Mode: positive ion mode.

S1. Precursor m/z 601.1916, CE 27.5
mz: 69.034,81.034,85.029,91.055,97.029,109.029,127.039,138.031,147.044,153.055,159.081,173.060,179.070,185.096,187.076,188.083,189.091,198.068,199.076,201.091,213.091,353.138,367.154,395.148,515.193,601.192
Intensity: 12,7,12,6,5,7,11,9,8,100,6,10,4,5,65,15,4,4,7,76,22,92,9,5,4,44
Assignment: Tentative composition C30H33O13+. Likely class: Isoflavonoids. Estimated probability 0.78.
Peak formulas, by exact mass: m/z 69.034 C4H5O+ | m/z 81.034 C5H5O+ | m/z 85.029 C4H5O2+ | m/z 91.055 C7H7+ | m/z 97.029 C5H5O2+ | m/z 109.029 C6H5O2+ | m/z 127.039 C6H7O3+ | m/z 147.044 C9H7O2+ | m/z 153.055 C8H9O3+ | m/z 159.081 C11H11O+ | m/z 173.060 C11H9O2+ | m/z 179.070 C10H11O3+ | m/z 185.096 C13H13O+ | m/z 187.076 C12H11O2+ | m/z 188.083 C12H12O2+• | m/z 189.091 C12H13O2+ | m/z 199.076 C13H11O2+ | m/z 201.091 C13H13O2+ | m/z 213.091 C14H13O2+ | m/z 353.138 C21H21O5+ | m/z 367.154 C22H23O5+ | m/z 515.193 C27H31O10+ loss of C3H2O3 | m/z 601.192 precursor

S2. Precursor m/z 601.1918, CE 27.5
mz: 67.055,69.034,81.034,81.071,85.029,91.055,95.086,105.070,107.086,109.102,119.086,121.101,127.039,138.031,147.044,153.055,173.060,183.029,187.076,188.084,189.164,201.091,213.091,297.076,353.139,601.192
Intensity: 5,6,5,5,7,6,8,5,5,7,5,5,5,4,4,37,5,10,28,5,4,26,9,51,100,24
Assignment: Tentative composition C30H33O13+. Estimated probability 0.78.
Peak formulas, by exact mass: m/z 67.055 C5H7+ | m/z 69.034 C4H5O+ | m/z 81.034 C5H5O+ | m/z 81.071 C6H9+ | m/z 85.029 C4H5O2+ | m/z 91.055 C7H7+ | m/z 95.086 C7H11+ | m/z 105.070 C8H9+ | m/z 107.086 C8H11+ | m/z 109.102 C8H13+ | m/z 119.086 C9H11+ | m/z 121.101 C9H13+ | m/z 127.039 C6H7O3+ | m/z 147.044 C9H7O2+ | m/z 153.055 C8H9O3+ | m/z 173.060 C11H9O2+ | m/z 183.029 C8H7O5+ | m/z 187.076 C12H11O2+ | m/z 189.164 C14H21+ | m/z 201.091 C13H13O2+ | m/z 213.091 C14H13O2+ | m/z 297.076 C17H13O5+ | m/z 353.139 C21H21O5+ | m/z 601.192 precursor

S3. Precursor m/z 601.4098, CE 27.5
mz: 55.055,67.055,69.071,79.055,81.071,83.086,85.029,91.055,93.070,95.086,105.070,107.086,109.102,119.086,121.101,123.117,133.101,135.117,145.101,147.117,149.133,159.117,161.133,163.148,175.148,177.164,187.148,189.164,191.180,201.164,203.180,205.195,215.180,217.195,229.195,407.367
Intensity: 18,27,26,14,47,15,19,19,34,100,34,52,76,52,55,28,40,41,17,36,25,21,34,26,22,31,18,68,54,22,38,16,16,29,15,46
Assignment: The ion is C36H57O7+. Estimated probability 0.99.
Peak formulas, by exact mass: m/z 55.055 C4H7+ | m/z 67.055 C5H7+ | m/z 69.071 C5H9+ | m/z 79.055 C6H7+ | m/z 81.071 C6H9+ | m/z 83.086 C6H11+ | m/z 85.029 C4H5O2+ | m/z 91.055 C7H7+ | m/z 93.070 C7H9+ | m/z 95.086 C7H11+ | m/z 105.070 C8H9+ | m/z 107.086 C8H11+ | m/z 109.102 C8H13+ | m/z 119.086 C9H11+ | m/z 121.101 C9H13+ | m/z 123.117 C9H15+ | m/z 133.101 C10H13+ | m/z 135.117 C10H15+ | m/z 145.101 C11H13+ | m/z 147.117 C11H15+ | m/z 149.133 C11H17+ | m/z 159.117 C12H15+ | m/z 161.133 C12H17+ | m/z 163.148 C12H19+ | m/z 175.148 C13H19+ | m/z 177.164 C13H21+ | m/z 187.148 C14H19+ | m/z 189.164 C14H21+ | m/z 191.180 C14H23+ | m/z 201.164 C15H21+ | m/z 203.180 C15H23+ | m/z 205.195 C15H25+ | m/z 215.180 C16H23+ | m/z 217.195 C16H25+ | m/z 229.195 C17H25+ | m/z 407.367 C30H47+

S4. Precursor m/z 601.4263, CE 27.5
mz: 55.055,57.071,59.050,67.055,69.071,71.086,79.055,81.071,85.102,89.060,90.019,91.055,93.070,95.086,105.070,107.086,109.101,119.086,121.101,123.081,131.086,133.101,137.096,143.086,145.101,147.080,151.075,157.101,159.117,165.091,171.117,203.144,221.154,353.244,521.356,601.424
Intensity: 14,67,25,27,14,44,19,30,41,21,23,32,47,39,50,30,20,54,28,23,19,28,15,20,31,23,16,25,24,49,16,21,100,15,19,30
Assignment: The ion is C40H57O4+. Estimated probability 0.99.
Peak formulas, by exact mass: m/z 55.055 C4H7+ | m/z 57.071 C4H9+ | m/z 59.050 C3H7O+ | m/z 67.055 C5H7+ | m/z 69.071 C5H9+ | m/z 71.086 C5H11+ | m/z 79.055 C6H7+ | m/z 81.071 C6H9+ | m/z 85.102 C6H13+ | m/z 91.055 C7H7+ | m/z 93.070 C7H9+ | m/z 95.086 C7H11+ | m/z 105.070 C8H9+ | m/z 107.086 C8H11+ | m/z 109.101 C8H13+ | m/z 119.086 C9H11+ | m/z 121.101 C9H13+ | m/z 123.081 C8H11O+ | m/z 131.086 C10H11+ | m/z 133.101 C10H13+ | m/z 137.096 C9H13O+ | m/z 143.086 C11H11+ | m/z 145.101 C11H13+ | m/z 147.080 C10H11O+ | m/z 151.075 C9H11O2+ | m/z 157.101 C12H13+ | m/z 159.117 C12H15+ | m/z 165.091 C10H13O2+ | m/z 171.117 C13H15+ | m/z 203.144 C14H19O+ | m/z 221.154 C14H21O2+ | m/z 601.424 precursor

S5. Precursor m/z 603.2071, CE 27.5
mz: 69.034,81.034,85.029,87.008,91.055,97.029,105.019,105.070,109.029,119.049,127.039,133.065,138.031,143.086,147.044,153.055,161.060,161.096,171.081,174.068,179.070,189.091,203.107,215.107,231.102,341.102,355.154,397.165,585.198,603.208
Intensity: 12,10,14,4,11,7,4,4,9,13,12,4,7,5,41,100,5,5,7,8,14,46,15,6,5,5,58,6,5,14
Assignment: Likely formula C30H34O13 ([M+H]+, ion C30H35O13+). Estimated probability 0.94.
Peak formulas, by exact mass: m/z 69.034 C4H5O+ | m/z 81.034 C5H5O+ | m/z 85.029 C4H5O2+ | m/z 87.008 C3H3O3+ | m/z 91.055 C7H7+ | m/z 97.029 C5H5O2+ | m/z 105.019 C3H5O4+ | m/z 105.070 C8H9+ | m/z 109.029 C6H5O2+ | m/z 119.049 C8H7O+ | m/z 127.039 C6H7O3+ | m/z 133.065 C9H9O+ | m/z 143.086 C11H11+ | m/z 147.044 C9H7O2+ | m/z 153.055 C8H9O3+ | m/z 161.060 C10H9O2+ | m/z 161.096 C11H13O+ | m/z 171.081 C12H11O+ | m/z 179.070 C10H11O3+ | m/z 189.091 C12H13O2+ | m/z 203.107 C13H15O2+ | m/z 215.107 C14H15O2+ | m/z 231.102 C14H15O3+ | m/z 355.154 C21H23O5+ | m/z 397.165 C23H25O6+ | m/z 585.198 C30H33O12+ loss of H2O | m/z 603.208 precursor

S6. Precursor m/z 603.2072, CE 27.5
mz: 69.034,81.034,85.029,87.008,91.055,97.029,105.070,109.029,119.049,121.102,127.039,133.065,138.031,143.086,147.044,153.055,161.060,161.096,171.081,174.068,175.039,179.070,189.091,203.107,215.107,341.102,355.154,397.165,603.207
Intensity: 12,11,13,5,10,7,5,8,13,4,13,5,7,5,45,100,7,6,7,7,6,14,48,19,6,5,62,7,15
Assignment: Likely formula C30H34O13 ([M+H]+, ion C30H35O13+). Likely class: Isoflavonoids. Estimated probability 0.94.
Peak formulas, by exact mass: m/z 69.034 C4H5O+ | m/z 81.034 C5H5O+ | m/z 85.029 C4H5O2+ | m/z 87.008 C3H3O3+ | m/z 91.055 C7H7+ | m/z 97.029 C5H5O2+ | m/z 105.070 C8H9+ | m/z 109.029 C6H5O2+ | m/z 119.049 C8H7O+ | m/z 121.102 C9H13+ | m/z 127.039 C6H7O3+ | m/z 133.065 C9H9O+ | m/z 143.086 C11H11+ | m/z 147.044 C9H7O2+ | m/z 153.055 C8H9O3+ | m/z 161.060 C10H9O2+ | m/z 161.096 C11H13O+ | m/z 171.081 C12H11O+ | m/z 175.039 C10H7O3+ | m/z 179.070 C10H11O3+ | m/z 189.091 C12H13O2+ | m/z 203.107 C13H15O2+ | m/z 215.107 C14H15O2+ | m/z 355.154 C21H23O5+ | m/z 397.165 C23H25O6+ | m/z 603.207 precursor

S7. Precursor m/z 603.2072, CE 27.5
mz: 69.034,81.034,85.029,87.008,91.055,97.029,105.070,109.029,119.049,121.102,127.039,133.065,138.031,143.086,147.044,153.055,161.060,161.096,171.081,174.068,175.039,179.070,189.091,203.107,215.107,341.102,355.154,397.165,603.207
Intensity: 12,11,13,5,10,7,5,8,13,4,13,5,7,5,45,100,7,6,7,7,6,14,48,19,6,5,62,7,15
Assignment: Likely formula C30H34O13 ([M+H]+, ion C30H35O13+). Likely class: Isoflavonoids. Estimated probability 0.94.
Peak formulas, by exact mass: m/z 69.034 C4H5O+ | m/z 81.034 C5H5O+ | m/z 85.029 C4H5O2+ | m/z 87.008 C3H3O3+ | m/z 91.055 C7H7+ | m/z 97.029 C5H5O2+ | m/z 105.070 C8H9+ | m/z 109.029 C6H5O2+ | m/z 119.049 C8H7O+ | m/z 121.102 C9H13+ | m/z 127.039 C6H7O3+ | m/z 133.065 C9H9O+ | m/z 143.086 C11H11+ | m/z 147.044 C9H7O2+ | m/z 153.055 C8H9O3+ | m/z 161.060 C10H9O2+ | m/z 161.096 C11H13O+ | m/z 171.081 C12H11O+ | m/z 175.039 C10H7O3+ | m/z 179.070 C10H11O3+ | m/z 189.091 C12H13O2+ | m/z 203.107 C13H15O2+ | m/z 215.107 C14H15O2+ | m/z 355.154 C21H23O5+ | m/z 397.165 C23H25O6+ | m/z 603.207 precursor

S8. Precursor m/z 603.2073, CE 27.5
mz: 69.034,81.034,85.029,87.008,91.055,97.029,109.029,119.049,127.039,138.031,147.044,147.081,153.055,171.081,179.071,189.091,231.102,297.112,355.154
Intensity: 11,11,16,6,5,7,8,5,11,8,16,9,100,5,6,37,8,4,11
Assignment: Likely formula C30H34O13 ([M+H]+, ion C30H35O13+). Likely class: Isoflavonoids. Estimated probability 0.94.
Peak formulas, by exact mass: m/z 69.034 C4H5O+ | m/z 81.034 C5H5O+ | m/z 85.029 C4H5O2+ | m/z 87.008 C3H3O3+ | m/z 91.055 C7H7+ | m/z 97.029 C5H5O2+ | m/z 109.029 C6H5O2+ | m/z 119.049 C8H7O+ | m/z 127.039 C6H7O3+ | m/z 147.044 C9H7O2+ | m/z 147.081 C10H11O+ | m/z 153.055 C8H9O3+ | m/z 171.081 C12H11O+ | m/z 179.071 C10H11O3+ | m/z 189.091 C12H13O2+ | m/z 231.102 C14H15O3+ | m/z 297.112 C18H17O4+ | m/z 355.154 C21H23O5+

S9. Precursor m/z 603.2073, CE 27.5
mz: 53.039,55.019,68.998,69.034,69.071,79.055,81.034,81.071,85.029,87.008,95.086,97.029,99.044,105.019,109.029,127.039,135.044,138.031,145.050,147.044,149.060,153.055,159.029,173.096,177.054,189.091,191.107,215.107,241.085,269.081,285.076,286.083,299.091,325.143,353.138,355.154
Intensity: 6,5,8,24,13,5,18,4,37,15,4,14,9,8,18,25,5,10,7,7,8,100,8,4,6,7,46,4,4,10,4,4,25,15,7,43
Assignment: Likely formula C30H34O13 ([M+H]+, ion C30H35O13+). Likely class: Isoflavonoids. Estimated probability 0.94.
Peak formulas, by exact mass: m/z 53.039 C4H5+ | m/z 55.019 C3H3O+ | m/z 68.998 C3HO2+ | m/z 69.034 C4H5O+ | m/z 69.071 C5H9+ | m/z 79.055 C6H7+ | m/z 81.034 C5H5O+ | m/z 81.071 C6H9+ | m/z 85.029 C4H5O2+ | m/z 87.008 C3H3O3+ | m/z 95.086 C7H11+ | m/z 97.029 C5H5O2+ | m/z 99.044 C5H7O2+ | m/z 105.019 C3H5O4+ | m/z 109.029 C6H5O2+ | m/z 127.039 C6H7O3+ | m/z 135.044 C8H7O2+ | m/z 145.050 C6H9O4+ | m/z 147.044 C9H7O2+ | m/z 149.060 C9H9O2+ | m/z 153.055 C8H9O3+ | m/z 159.029 C6H7O5+ | m/z 173.096 C12H13O+ | m/z 177.054 C10H9O3+ | m/z 189.091 C12H13O2+ | m/z 191.107 C12H15O2+ | m/z 215.107 C14H15O2+ | m/z 269.081 C16H13O4+ | m/z 285.076 C16H13O5+ | m/z 299.091 C17H15O5+ | m/z 355.154 C21H23O5+

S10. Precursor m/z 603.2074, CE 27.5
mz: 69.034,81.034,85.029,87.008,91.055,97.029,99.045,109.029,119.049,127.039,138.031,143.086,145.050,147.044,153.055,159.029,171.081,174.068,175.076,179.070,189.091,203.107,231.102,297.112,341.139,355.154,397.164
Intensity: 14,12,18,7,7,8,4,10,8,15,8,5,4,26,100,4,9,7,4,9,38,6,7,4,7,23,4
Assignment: Likely formula C30H34O13 ([M+H]+, ion C30H35O13+). Likely class: Isoflavonoids. Estimated probability 0.94.
Peak formulas, by exact mass: m/z 69.034 C4H5O+ | m/z 81.034 C5H5O+ | m/z 85.029 C4H5O2+ | m/z 87.008 C3H3O3+ | m/z 91.055 C7H7+ | m/z 97.029 C5H5O2+ | m/z 99.045 C5H7O2+ | m/z 109.029 C6H5O2+ | m/z 119.049 C8H7O+ | m/z 127.039 C6H7O3+ | m/z 143.086 C11H11+ | m/z 145.050 C6H9O4+ | m/z 147.044 C9H7O2+ | m/z 153.055 C8H9O3+ | m/z 159.029 C6H7O5+ | m/z 171.081 C12H11O+ | m/z 175.076 C11H11O2+ | m/z 179.070 C10H11O3+ | m/z 189.091 C12H13O2+ | m/z 203.107 C13H15O2+ | m/z 231.102 C14H15O3+ | m/z 297.112 C18H17O4+ | m/z 341.139 C20H21O5+ | m/z 355.154 C21H23O5+

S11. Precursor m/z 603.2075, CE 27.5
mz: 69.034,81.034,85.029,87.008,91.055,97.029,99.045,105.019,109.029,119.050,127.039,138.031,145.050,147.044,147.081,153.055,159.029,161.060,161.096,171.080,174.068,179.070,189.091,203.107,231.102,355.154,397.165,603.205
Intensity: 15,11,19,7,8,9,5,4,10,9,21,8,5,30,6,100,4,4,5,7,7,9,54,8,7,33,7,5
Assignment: Likely formula C30H34O13 ([M+H]+, ion C30H35O13+). Likely class: Isoflavonoids. Estimated probability 0.94.
Peak formulas, by exact mass: m/z 69.034 C4H5O+ | m/z 81.034 C5H5O+ | m/z 85.029 C4H5O2+ | m/z 87.008 C3H3O3+ | m/z 91.055 C7H7+ | m/z 97.029 C5H5O2+ | m/z 99.045 C5H7O2+ | m/z 105.019 C3H5O4+ | m/z 109.029 C6H5O2+ | m/z 119.050 C8H7O+ | m/z 127.039 C6H7O3+ | m/z 145.050 C6H9O4+ | m/z 147.044 C9H7O2+ | m/z 147.081 C10H11O+ | m/z 153.055 C8H9O3+ | m/z 159.029 C6H7O5+ | m/z 161.060 C10H9O2+ | m/z 161.096 C11H13O+ | m/z 171.080 C12H11O+ | m/z 179.070 C10H11O3+ | m/z 189.091 C12H13O2+ | m/z 203.107 C13H15O2+ | m/z 231.102 C14H15O3+ | m/z 355.154 C21H23O5+ | m/z 397.165 C23H25O6+ | m/z 603.205 precursor

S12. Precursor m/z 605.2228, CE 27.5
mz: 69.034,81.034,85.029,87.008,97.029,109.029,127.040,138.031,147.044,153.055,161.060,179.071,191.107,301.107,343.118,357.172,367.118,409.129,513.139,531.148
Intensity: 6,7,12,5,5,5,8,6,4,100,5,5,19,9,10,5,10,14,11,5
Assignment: Likely formula C30H36O13 ([M+H]+, ion C30H37O13+). Estimated probability 0.95.
Peak formulas, by exact mass: m/z 69.034 C4H5O+ | m/z 81.034 C5H5O+ | m/z 85.029 C4H5O2+ | m/z 87.008 C3H3O3+ | m/z 97.029 C5H5O2+ | m/z 109.029 C6H5O2+ | m/z 127.040 C6H7O3+ | m/z 147.044 C9H7O2+ | m/z 153.055 C8H9O3+ | m/z 161.060 C10H9O2+ | m/z 179.071 C10H11O3+ | m/z 191.107 C12H15O2+ | m/z 301.107 C17H17O5+ | m/z 343.118 C19H19O6+ | m/z 357.172 C21H25O5+ | m/z 367.118 C21H19O6+ | m/z 409.129 C23H21O7+

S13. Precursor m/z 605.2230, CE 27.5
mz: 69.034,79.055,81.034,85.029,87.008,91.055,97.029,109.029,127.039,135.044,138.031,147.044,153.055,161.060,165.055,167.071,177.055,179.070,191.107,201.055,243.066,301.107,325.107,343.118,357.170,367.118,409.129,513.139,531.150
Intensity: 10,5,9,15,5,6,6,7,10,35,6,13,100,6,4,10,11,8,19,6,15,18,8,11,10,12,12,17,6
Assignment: Likely formula C30H36O13 ([M+H]+, ion C30H37O13+). Estimated probability 0.95.
Peak formulas, by exact mass: m/z 69.034 C4H5O+ | m/z 79.055 C6H7+ | m/z 81.034 C5H5O+ | m/z 85.029 C4H5O2+ | m/z 87.008 C3H3O3+ | m/z 91.055 C7H7+ | m/z 97.029 C5H5O2+ | m/z 109.029 C6H5O2+ | m/z 127.039 C6H7O3+ | m/z 135.044 C8H7O2+ | m/z 147.044 C9H7O2+ | m/z 153.055 C8H9O3+ | m/z 161.060 C10H9O2+ | m/z 165.055 C9H9O3+ | m/z 167.071 C9H11O3+ | m/z 177.055 C10H9O3+ | m/z 179.070 C10H11O3+ | m/z 191.107 C12H15O2+ | m/z 201.055 C12H9O3+ | m/z 243.066 C14H11O4+ | m/z 301.107 C17H17O5+ | m/z 325.107 C19H17O5+ | m/z 357.170 C21H25O5+ | m/z 367.118 C21H19O6+ | m/z 409.129 C23H21O7+ | m/z 531.150 C26H27O12+ loss of C4H10O

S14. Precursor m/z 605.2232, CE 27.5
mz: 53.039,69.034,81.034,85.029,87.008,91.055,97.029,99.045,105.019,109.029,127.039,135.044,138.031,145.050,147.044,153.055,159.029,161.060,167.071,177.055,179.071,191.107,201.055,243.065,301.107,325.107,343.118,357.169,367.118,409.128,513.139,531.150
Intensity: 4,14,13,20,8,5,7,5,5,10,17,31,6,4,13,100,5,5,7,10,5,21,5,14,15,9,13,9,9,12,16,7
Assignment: Likely formula C30H36O13 ([M+H]+, ion C30H37O13+). Estimated probability 0.95.
Peak formulas, by exact mass: m/z 53.039 C4H5+ | m/z 69.034 C4H5O+ | m/z 81.034 C5H5O+ | m/z 85.029 C4H5O2+ | m/z 87.008 C3H3O3+ | m/z 91.055 C7H7+ | m/z 97.029 C5H5O2+ | m/z 99.045 C5H7O2+ | m/z 105.019 C3H5O4+ | m/z 109.029 C6H5O2+ | m/z 127.039 C6H7O3+ | m/z 135.044 C8H7O2+ | m/z 145.050 C6H9O4+ | m/z 147.044 C9H7O2+ | m/z 153.055 C8H9O3+ | m/z 159.029 C6H7O5+ | m/z 161.060 C10H9O2+ | m/z 167.071 C9H11O3+ | m/z 177.055 C10H9O3+ | m/z 179.071 C10H11O3+ | m/z 191.107 C12H15O2+ | m/z 201.055 C12H9O3+ | m/z 243.065 C14H11O4+ | m/z 301.107 C17H17O5+ | m/z 325.107 C19H17O5+ | m/z 367.118 C21H19O6+ | m/z 531.150 C26H27O12+ loss of C4H10O

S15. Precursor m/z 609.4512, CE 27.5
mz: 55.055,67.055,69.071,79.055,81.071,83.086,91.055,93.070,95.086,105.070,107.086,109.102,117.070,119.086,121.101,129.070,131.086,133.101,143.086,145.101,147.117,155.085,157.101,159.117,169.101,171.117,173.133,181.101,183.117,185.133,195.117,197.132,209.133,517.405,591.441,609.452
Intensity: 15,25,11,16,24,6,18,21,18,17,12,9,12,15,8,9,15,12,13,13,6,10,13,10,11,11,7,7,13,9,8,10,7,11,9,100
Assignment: The ion is C39H61O5+. Estimated probability 0.95.
Peak formulas, by exact mass: m/z 55.055 C4H7+ | m/z 67.055 C5H7+ | m/z 69.071 C5H9+ | m/z 79.055 C6H7+ | m/z 81.071 C6H9+ | m/z 83.086 C6H11+ | m/z 91.055 C7H7+ | m/z 93.070 C7H9+ | m/z 95.086 C7H11+ | m/z 105.070 C8H9+ | m/z 107.086 C8H11+ | m/z 109.102 C8H13+ | m/z 117.070 C9H9+ | m/z 119.086 C9H11+ | m/z 121.101 C9H13+ | m/z 129.070 C10H9+ | m/z 131.086 C10H11+ | m/z 133.101 C10H13+ | m/z 143.086 C11H11+ | m/z 145.101 C11H13+ | m/z 147.117 C11H15+ | m/z 155.085 C12H11+ | m/z 157.101 C12H13+ | m/z 159.117 C12H15+ | m/z 169.101 C13H13+ | m/z 171.117 C13H15+ | m/z 173.133 C13H17+ | m/z 181.101 C14H13+ | m/z 183.117 C14H15+ | m/z 185.133 C14H17+ | m/z 195.117 C15H15+ | m/z 197.132 C15H17+ | m/z 209.133 C16H17+ | m/z 517.405 C36H53O2+ loss of C3H8O3 | m/z 591.441 C39H59O4+ loss of H2O | m/z 609.452 precursor

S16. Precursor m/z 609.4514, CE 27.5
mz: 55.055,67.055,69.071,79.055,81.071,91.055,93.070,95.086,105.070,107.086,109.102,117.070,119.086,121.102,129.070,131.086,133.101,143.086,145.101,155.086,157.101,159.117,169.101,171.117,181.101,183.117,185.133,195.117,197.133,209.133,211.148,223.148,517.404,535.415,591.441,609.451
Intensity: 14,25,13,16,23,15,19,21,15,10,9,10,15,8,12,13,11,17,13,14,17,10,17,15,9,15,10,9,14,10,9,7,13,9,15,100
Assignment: The ion is C39H61O5+. Estimated probability 0.95.
Peak formulas, by exact mass: m/z 55.055 C4H7+ | m/z 67.055 C5H7+ | m/z 69.071 C5H9+ | m/z 79.055 C6H7+ | m/z 81.071 C6H9+ | m/z 91.055 C7H7+ | m/z 93.070 C7H9+ | m/z 95.086 C7H11+ | m/z 105.070 C8H9+ | m/z 107.086 C8H11+ | m/z 109.102 C8H13+ | m/z 117.070 C9H9+ | m/z 119.086 C9H11+ | m/z 121.102 C9H13+ | m/z 129.070 C10H9+ | m/z 131.086 C10H11+ | m/z 133.101 C10H13+ | m/z 143.086 C11H11+ | m/z 145.101 C11H13+ | m/z 155.086 C12H11+ | m/z 157.101 C12H13+ | m/z 159.117 C12H15+ | m/z 169.101 C13H13+ | m/z 171.117 C13H15+ | m/z 181.101 C14H13+ | m/z 183.117 C14H15+ | m/z 185.133 C14H17+ | m/z 195.117 C15H15+ | m/z 197.133 C15H17+ | m/z 209.133 C16H17+ | m/z 211.148 C16H19+ | m/z 223.148 C17H19+ | m/z 517.404 C36H53O2+ loss of C3H8O3 | m/z 535.415 C36H55O3+ loss of C3H6O2 | m/z 591.441 C39H59O4+ loss of H2O | m/z 609.451 precursor

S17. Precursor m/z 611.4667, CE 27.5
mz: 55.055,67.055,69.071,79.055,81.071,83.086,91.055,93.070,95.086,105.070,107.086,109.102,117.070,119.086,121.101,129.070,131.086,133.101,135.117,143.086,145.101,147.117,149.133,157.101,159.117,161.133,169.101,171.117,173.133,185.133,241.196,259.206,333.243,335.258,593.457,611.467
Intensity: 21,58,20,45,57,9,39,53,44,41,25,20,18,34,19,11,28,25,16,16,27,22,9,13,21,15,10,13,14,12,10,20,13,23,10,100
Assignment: The ion is C39H63O5+. Estimated probability 0.99.
Peak formulas, by exact mass: m/z 55.055 C4H7+ | m/z 67.055 C5H7+ | m/z 69.071 C5H9+ | m/z 79.055 C6H7+ | m/z 81.071 C6H9+ | m/z 83.086 C6H11+ | m/z 91.055 C7H7+ | m/z 93.070 C7H9+ | m/z 95.086 C7H11+ | m/z 105.070 C8H9+ | m/z 107.086 C8H11+ | m/z 109.102 C8H13+ | m/z 117.070 C9H9+ | m/z 119.086 C9H11+ | m/z 121.101 C9H13+ | m/z 129.070 C10H9+ | m/z 131.086 C10H11+ | m/z 133.101 C10H13+ | m/z 135.117 C10H15+ | m/z 143.086 C11H11+ | m/z 145.101 C11H13+ | m/z 147.117 C11H15+ | m/z 149.133 C11H17+ | m/z 157.101 C12H13+ | m/z 159.117 C12H15+ | m/z 161.133 C12H17+ | m/z 169.101 C13H13+ | m/z 171.117 C13H15+ | m/z 173.133 C13H17+ | m/z 185.133 C14H17+ | m/z 241.196 C18H25+ | m/z 259.206 C18H27O+ | m/z 333.243 C21H33O3+ | m/z 593.457 C39H61O4+ loss of H2O | m/z 611.467 precursor

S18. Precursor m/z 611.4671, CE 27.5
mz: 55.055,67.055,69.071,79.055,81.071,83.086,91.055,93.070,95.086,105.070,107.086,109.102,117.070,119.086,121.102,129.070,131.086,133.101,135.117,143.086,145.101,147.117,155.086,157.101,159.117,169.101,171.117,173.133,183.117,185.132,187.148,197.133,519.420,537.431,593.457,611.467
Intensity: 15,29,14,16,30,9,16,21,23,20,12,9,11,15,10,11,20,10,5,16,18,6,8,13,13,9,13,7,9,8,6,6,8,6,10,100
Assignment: The ion is C39H63O5+. Estimated probability 0.99.
Peak formulas, by exact mass: m/z 55.055 C4H7+ | m/z 67.055 C5H7+ | m/z 69.071 C5H9+ | m/z 79.055 C6H7+ | m/z 81.071 C6H9+ | m/z 83.086 C6H11+ | m/z 91.055 C7H7+ | m/z 93.070 C7H9+ | m/z 95.086 C7H11+ | m/z 105.070 C8H9+ | m/z 107.086 C8H11+ | m/z 109.102 C8H13+ | m/z 117.070 C9H9+ | m/z 119.086 C9H11+ | m/z 121.102 C9H13+ | m/z 129.070 C10H9+ | m/z 131.086 C10H11+ | m/z 133.101 C10H13+ | m/z 135.117 C10H15+ | m/z 143.086 C11H11+ | m/z 145.101 C11H13+ | m/z 147.117 C11H15+ | m/z 155.086 C12H11+ | m/z 157.101 C12H13+ | m/z 159.117 C12H15+ | m/z 169.101 C13H13+ | m/z 171.117 C13H15+ | m/z 173.133 C13H17+ | m/z 183.117 C14H15+ | m/z 185.132 C14H17+ | m/z 187.148 C14H19+ | m/z 197.133 C15H17+ | m/z 519.420 C36H55O2+ loss of C3H8O3 | m/z 537.431 C36H57O3+ loss of C3H6O2 | m/z 593.457 C39H61O4+ loss of H2O | m/z 611.467 precursor

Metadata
Source given for the study: Pterocarpus macrocarpus
Instrument: Q Exactive
Dataset: Reference metabolome of Pterocarpus macrocarpus, several tissues, redundant spectra removed
